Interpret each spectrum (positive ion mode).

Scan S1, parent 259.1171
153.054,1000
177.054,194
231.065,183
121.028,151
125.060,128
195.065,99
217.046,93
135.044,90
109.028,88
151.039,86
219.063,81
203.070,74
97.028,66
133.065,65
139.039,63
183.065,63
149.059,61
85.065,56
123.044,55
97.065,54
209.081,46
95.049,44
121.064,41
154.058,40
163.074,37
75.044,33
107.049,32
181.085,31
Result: Fragments: 177.054 C10H9O3+, 153.054 C8H9O3+, 125.060 C7H9O2+, 121.028 C7H5O2+. C12H19O6+; most likely C12H18O6 as [M+H]+. No structure assigned. It comes off at 2.5 min.
Possible structures for C12H18O6 [M+H]+ (probability): COC(=O)C1=COC(C)C2C1C(O)C(O)C2(C)O, p=8% | COC(=O)C1=COC(O)C2C(C)OC(OC)CC12 (in silico), p=6% | Murranolide A, COC(CC1(OC)C=CC(=O)O1)C1OC1C(C)O, p=4% | something else, p=82%

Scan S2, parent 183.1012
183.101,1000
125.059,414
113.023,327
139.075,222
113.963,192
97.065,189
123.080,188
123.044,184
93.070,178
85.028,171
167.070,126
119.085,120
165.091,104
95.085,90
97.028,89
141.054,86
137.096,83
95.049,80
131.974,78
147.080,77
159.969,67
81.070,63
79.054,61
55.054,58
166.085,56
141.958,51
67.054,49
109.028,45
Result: Ion formula C10H15O3+; adduct and structure open. It comes off at 2.6 min.

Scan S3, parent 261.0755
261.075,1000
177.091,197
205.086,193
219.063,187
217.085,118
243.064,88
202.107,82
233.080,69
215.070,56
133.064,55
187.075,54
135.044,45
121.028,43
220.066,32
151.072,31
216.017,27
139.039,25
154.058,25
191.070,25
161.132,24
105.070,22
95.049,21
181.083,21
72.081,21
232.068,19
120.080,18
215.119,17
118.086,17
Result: Ion formula C14H13O5+; adduct and structure open. It comes off at 2.4 min.

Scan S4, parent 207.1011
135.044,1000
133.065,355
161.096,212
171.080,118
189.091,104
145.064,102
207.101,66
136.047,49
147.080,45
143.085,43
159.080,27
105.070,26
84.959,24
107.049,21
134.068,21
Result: Ion formula C12H15O3+; adduct and structure open. It comes off at 2.3 min.
Possible structures for C12H16O4 [M+H-H2O]+ (probability): 1-(1,3-Dihydro-4-hydroxy-1-isobenzofuran, CC(O)C(O)CC1OCc2c(O)cccc21, p=10% | something else, p=90%

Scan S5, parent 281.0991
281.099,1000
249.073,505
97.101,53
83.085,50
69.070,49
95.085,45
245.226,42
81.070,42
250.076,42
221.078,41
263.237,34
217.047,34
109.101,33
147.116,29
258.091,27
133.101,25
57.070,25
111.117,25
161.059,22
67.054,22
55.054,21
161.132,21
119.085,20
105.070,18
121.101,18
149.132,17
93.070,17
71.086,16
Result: C12H18NaO6+; most likely C12H18O6 as [M+Na]+. No structure assigned. It comes off at 2.6 min.

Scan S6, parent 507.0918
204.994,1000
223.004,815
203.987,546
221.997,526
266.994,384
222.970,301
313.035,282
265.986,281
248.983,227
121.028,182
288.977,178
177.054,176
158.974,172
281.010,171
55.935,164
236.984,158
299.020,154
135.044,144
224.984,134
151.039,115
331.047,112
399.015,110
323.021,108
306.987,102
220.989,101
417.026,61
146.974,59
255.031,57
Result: No annotation. It comes off at 2.5 min.

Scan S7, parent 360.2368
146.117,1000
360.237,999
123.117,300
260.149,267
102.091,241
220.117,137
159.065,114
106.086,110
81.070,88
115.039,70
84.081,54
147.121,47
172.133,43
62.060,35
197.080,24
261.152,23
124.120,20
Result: C18H34NO6+; most likely C18H33NO6 as [M+H]+. No structure assigned. It comes off at 2.7 min.
Possible structures for C18H33NO6 [M+H]+ (probability): COC(=O)CCC(=O)OC1CC(C)(C)N(OCC(C)(C)O)C(C)(C)C1, p=4% | CC(C)(O)CON1C(C)(C)CC(OC(=O)CCCC(=O)O)CC1(C)C, p=3% | CC1(C)CC(O)CC(C)(C)N1CCOCCOC(=O)CCCC(=O)O (in silico), p=3% | something else, p=90%

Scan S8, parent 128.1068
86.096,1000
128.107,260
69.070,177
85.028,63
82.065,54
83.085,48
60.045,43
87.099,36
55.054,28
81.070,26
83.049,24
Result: Ion formula C7H14NO+; adduct and structure open. It comes off at 2.3 min.
Possible structures (probability): 3-Amino-5-methylhexanoic acid, CC(C)CC(N)CC(=O)O as [M+H-H2O]+, p=24% | 4-butylazetidin-2-one, CCCCC1CC(=O)N1 as [M+H]+, p=5% | 3-Amino-4-methylhexanoic acid, CCC(C)C(N)CC(=O)O as [M+H-H2O]+, p=4% | 4-(2-methylpropyl)azetidin-2-one, CC(C)CC1CC(=O)N1 as [M+H]+, p=3% | something else, p=64%

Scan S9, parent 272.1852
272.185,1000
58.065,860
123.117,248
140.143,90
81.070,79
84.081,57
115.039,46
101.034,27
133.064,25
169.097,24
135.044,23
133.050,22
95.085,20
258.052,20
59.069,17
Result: Fragments: 140.143 C9H18N+, 123.117 C9H15+, 58.065 C3H8N+. C14H26NO4+; most likely C14H25NO4 as [M+H]+. No structure assigned. It comes off at 2.4 min.
Possible structures for C14H25NO4 [M+H]+ (probability): COC(=O)CCC(=O)OC1CC(C)(C)NC(C)(C)C1, p=25% | CC1(C)CC(OC(=O)CCCC(=O)O)CC(C)(C)N1, p=23% | CC(CC(=O)OC1CC(C)(C)NC(C)(C)C1)C(=O)O, p=4% | something else, p=48%

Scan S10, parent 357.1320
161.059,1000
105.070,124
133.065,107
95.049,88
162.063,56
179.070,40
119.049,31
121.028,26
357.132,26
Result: Ion formula C20H21O6+; adduct and structure open. It comes off at 2.3 min.

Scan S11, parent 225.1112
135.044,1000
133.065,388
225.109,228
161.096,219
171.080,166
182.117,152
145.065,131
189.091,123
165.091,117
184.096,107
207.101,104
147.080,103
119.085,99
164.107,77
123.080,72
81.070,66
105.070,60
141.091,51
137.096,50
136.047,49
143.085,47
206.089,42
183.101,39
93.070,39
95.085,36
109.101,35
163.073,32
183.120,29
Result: Main product ions: 135.044 C8H7O2+, 133.065 C9H9O+. C12H17O4+; most likely C12H16O4 as [M+H]+. No structure assigned. It comes off at 2.3 min.
Possible structures for C12H16O4 [M+H]+ (probability): 1-(1,3-Dihydro-4-hydroxy-1-isobenzofuran, CC(O)C(O)CC1OCc2c(O)cccc21, p=31% | Vaccinol L, CC(O)C(O)CCc1cccc(O)c1C=O, p=12% | Xylarinol B, CC(O)C1CC(O)c2cccc(O)c2CO1, p=6% | something else, p=51%

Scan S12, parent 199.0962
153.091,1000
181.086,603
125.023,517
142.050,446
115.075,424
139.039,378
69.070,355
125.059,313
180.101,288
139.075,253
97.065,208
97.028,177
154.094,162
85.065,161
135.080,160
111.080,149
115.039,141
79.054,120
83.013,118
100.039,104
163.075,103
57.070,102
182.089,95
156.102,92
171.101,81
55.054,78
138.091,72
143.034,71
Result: Assigned ions: 181.086 C10H13O3+, 153.091 C9H13O2+, 139.039 C7H7O3+, 125.023 C6H5O3+, 115.075 C6H11O2+, 69.070 C5H9+. C10H15O4+; most likely C10H14O4 as [M+H]+. No structure assigned. It comes off at 2.5 min.

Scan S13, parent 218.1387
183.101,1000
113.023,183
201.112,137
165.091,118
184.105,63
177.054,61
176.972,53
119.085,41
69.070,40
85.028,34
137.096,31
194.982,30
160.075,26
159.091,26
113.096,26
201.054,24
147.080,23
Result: Fragment formulas: 201.112 C10H17O4+, 183.101 C10H15O3+, 113.023 C5H5O3+. C10H20NO4+; most likely C10H16O4 as [M+NH4]+. No structure assigned. It comes off at 2.6 min.

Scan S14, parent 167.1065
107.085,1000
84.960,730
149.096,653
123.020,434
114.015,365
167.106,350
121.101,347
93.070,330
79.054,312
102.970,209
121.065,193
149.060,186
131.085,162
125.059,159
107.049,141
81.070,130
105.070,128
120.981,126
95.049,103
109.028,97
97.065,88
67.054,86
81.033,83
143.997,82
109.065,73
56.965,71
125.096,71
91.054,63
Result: Ion formula C10H15O2+; adduct and structure open. It comes off at 2.6 min.

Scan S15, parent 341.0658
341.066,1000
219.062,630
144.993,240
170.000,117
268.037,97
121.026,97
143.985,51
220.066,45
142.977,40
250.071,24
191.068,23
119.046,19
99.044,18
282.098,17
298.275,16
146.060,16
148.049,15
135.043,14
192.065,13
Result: C13H18NaO7S+; most likely C13H18O7S as [M+Na]+. No structure assigned. It comes off at 2.3 min.

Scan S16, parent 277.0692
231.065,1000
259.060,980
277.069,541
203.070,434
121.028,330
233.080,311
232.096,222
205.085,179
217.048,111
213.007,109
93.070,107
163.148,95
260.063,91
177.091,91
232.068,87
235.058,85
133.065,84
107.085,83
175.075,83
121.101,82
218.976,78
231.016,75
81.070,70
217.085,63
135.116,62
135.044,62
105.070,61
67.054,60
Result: Ion formula C14H13O6+; adduct and structure open. It comes off at 2.4 min.

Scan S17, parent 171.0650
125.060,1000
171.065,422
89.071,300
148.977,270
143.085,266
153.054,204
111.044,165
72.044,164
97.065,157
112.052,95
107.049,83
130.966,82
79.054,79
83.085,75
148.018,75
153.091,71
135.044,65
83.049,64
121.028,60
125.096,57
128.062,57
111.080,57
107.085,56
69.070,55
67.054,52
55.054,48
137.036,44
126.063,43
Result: Peaks explained: 153.054 C8H9O3+, 125.060 C7H9O2+, 111.044 C6H7O2+, 107.049 C7H7O+, 97.065 C6H9O+, 79.054 C6H7+. C8H11O4+; most likely C8H10O4 as [M+H]+. No structure assigned. It comes off at 2.5 min.
Possible structures for C8H10O4 [M+H]+ (probability): Penicillic acid, C=C(C)C(=O)C(=CC(=O)O)OC, p=15% | 5-hydroxy-4-methoxy-5-prop-1-en-2-ylfuran-2-one, C=C(C)C1(O)OC(=O)C=C1OC, p=6% | something else, p=79%

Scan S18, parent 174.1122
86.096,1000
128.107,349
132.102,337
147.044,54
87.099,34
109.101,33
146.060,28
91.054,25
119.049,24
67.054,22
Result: Peaks explained: 132.102 C6H14NO2+, 128.107 C7H14NO+, 86.096 C5H12N+. Neutral formula C8H15NO3 ([M+H]+); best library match N-acetyl-l-leucine, SMILES CC(=O)NC(CC(C)C)C(=O)O. Ambiguous: N-Acetyl-D-allo-isoleucine (CCC(C)C(N=C(C)O)C(=O)O) fits too. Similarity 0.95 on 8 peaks. It comes off at 2.4 min.

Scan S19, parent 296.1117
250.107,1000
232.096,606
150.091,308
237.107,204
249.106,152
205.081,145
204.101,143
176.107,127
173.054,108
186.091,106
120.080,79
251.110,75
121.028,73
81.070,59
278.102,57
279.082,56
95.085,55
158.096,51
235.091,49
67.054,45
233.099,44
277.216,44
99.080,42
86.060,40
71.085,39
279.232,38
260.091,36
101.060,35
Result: C14H18NO6+; most likely C14H17NO6 as [M+H]+. No structure assigned. It comes off at 2.4 min.

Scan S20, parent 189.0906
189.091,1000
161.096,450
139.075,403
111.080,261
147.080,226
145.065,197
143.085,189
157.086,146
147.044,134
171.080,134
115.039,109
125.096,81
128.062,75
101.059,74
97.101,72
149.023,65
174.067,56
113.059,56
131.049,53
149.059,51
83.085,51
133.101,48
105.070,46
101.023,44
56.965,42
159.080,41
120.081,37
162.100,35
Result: Main product ions: 161.096 C11H13O+, 147.080 C10H11O+, 145.065 C10H9O+, 139.075 C8H11O2+. Ion formula C12H13O2+; adduct and structure open. It comes off at 2.3 min.

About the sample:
Organism or sample type: Alternaria
Acquired on: Q Exactive
Study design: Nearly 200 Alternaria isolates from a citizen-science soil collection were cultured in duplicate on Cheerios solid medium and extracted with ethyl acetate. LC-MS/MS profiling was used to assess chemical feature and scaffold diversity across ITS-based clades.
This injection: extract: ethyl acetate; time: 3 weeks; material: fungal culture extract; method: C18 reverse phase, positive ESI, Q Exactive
Dataset: Chemical and Genetic Fungal Diversity
